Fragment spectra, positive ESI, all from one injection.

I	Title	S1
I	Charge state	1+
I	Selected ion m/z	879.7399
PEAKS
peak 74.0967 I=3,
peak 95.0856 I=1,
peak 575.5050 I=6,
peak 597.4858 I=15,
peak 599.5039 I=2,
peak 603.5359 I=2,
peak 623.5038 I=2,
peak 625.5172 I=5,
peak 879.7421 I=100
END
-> Ion C55H100NaO6+, likely [M+Na]+ of C55H100O6; structure open.
Peak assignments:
95.0856: C7H11+
575.5050: C37H67O4+
603.5359: C39H71O4+
623.5038: C39H68NaO4+
879.7421: C55H100NaO6+ precursor

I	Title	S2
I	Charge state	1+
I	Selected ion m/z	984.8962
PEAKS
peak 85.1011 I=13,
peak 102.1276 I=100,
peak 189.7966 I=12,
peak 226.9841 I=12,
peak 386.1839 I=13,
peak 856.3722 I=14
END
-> Composition C63H118NO6+; not identified further.
Peak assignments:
85.1011: C6H13+

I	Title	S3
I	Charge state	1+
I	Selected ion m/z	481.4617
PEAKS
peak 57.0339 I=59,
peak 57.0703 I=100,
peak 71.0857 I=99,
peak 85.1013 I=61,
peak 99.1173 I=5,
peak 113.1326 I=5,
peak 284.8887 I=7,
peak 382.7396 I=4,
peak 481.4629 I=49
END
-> Precursor ion composition C31H61O3+; no structure assigned.
Peak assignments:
57.0339: C3H5O+
57.0703: C4H9+
71.0857: C5H11+
85.1013: C6H13+
99.1173: C7H15+
113.1326: C8H17+
481.4629: C31H61O3+ precursor

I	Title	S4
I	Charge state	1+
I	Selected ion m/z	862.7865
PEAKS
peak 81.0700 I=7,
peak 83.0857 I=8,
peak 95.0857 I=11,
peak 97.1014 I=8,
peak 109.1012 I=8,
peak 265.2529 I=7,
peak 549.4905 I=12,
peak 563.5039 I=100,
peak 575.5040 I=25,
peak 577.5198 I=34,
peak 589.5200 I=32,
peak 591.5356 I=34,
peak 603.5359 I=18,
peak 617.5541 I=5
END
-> [M+NH4]+ of TG 51:2, C54H100O6 (rule-based lipid annotation).
Peak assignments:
81.0700: C6H9+
83.0857: C6H11+
95.0857: C7H11+
97.1014: C7H13+
109.1012: C8H13+
265.2529: C18H33O+
549.4905: C35H65O4+
563.5039: C36H67O4+
575.5040: C37H67O4+
577.5198: C37H69O4+
589.5200: C38H69O4+
591.5356: C38H71O4+
603.5359: C39H71O4+

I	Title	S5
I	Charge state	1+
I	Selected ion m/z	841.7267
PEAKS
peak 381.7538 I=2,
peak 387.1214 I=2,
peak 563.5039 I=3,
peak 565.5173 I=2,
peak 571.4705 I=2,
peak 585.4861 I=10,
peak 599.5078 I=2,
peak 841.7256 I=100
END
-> Best ion formula, uncertain: C52H98NaO6+.
Peak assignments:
571.4705: C35H64NaO4+
585.4861: C36H66NaO4+
841.7256: C52H98NaO6+ precursor

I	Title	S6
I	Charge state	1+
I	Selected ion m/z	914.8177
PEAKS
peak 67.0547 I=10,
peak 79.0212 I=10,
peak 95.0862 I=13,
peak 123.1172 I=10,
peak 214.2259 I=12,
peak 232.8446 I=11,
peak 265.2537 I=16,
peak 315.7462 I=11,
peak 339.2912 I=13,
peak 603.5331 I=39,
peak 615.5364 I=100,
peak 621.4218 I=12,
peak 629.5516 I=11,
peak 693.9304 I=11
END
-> triacylglycerol; TG 55:4; C58H104O6; [M+NH4]+. Only the total of carbons and double bonds is known.
Peak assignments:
67.0547: C5H7+
95.0862: C7H11+
123.1172: C9H15+
265.2537: C18H33O+
339.2912: C21H39O3+
603.5331: C39H71O4+
615.5364: C40H71O4+
629.5516: C41H73O4+

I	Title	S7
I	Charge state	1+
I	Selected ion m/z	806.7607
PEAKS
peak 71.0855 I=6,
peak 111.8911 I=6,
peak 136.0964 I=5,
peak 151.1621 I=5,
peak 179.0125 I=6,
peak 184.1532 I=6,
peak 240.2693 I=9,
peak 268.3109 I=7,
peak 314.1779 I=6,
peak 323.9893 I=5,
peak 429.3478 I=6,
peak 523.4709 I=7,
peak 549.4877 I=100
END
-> Best ion formula, uncertain: C51H100NO5+.
Peak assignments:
71.0855: C5H11+
240.2693: C16H34N+
523.4709: C33H63O4+
549.4877: C35H65O4+

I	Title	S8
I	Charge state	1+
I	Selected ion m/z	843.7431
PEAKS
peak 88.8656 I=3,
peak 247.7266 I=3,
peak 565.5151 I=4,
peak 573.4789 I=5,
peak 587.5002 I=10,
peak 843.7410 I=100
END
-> Best ion formula, uncertain: C52H100NaO6+.
Peak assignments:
565.5151: C34H70NaO4+
587.5002: C36H68NaO4+
843.7410: C52H100NaO6+ precursor

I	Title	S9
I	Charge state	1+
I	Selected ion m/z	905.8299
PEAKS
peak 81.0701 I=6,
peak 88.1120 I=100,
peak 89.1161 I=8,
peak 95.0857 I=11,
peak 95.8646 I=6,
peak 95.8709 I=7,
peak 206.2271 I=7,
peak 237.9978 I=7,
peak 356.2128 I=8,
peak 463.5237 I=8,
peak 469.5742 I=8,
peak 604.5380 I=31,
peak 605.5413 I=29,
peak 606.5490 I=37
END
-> Composition C56H109N2O6+; not identified further. This ion alone may not settle the call.
Peak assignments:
81.0701: C6H9+
88.1120: C5H14N+
95.0857: C7H11+
463.5237: C33H67+
605.5413: C38H71NO4+•
606.5490: C38H72NO4+

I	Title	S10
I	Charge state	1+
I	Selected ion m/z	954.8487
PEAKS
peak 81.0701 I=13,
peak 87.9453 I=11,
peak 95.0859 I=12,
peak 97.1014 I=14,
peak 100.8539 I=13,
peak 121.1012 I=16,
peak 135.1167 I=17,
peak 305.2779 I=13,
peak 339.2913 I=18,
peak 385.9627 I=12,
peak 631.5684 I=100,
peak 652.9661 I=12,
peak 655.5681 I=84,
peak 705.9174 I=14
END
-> Ion C61H112NO6+, likely [M+NH4]+ of C61H108O6; structure open. Likely class: Glycerolipids.
Peak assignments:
81.0701: C6H9+
95.0859: C7H11+
97.1014: C7H13+
121.1012: C9H13+
135.1167: C10H15+
339.2913: C21H39O3+
631.5684: C41H75O4+
655.5681: C43H75O4+

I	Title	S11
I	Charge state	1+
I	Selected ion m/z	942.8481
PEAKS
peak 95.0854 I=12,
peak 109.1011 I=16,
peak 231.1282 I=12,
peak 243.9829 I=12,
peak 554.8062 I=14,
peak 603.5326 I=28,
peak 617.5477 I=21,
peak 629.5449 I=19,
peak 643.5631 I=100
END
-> triacylglycerol; TG 57:4; C60H108O6; [M+NH4]+. Sum composition; the individual chains are not resolved.
Peak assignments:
95.0854: C7H11+
109.1011: C8H13+
603.5326: C39H71O4+

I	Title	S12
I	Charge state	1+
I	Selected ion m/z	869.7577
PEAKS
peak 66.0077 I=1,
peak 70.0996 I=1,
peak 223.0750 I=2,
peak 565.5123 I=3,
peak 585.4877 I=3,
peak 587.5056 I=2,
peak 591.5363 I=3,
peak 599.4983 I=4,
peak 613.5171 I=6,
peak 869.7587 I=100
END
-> Ion C54H102NaO6+, likely [M+Na]+ of C54H102O6; structure open.
Peak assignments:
585.4877: C36H66NaO4+
587.5056: C38H67O4+
591.5363: C38H71O4+
613.5171: C38H70NaO4+
869.7587: C54H102NaO6+ precursor

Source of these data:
Organism or sample type: Homo sapiens
Mass spectrometer: Thermo Q Exactive Orbitrap
Study design: Lipidomics of prostate cancer 22Rv1 cells comparing control with two CRISPR knockouts of THEM6, a gene linked to treatment resistance and lipid homeostasis. Each cell line was extracted in three biological replicates with three technical injections each.
Strain: 22Rv1
Genotype: wild type control
Extract: butanol-methanol 1:1
Material: prostate cancer cells
Run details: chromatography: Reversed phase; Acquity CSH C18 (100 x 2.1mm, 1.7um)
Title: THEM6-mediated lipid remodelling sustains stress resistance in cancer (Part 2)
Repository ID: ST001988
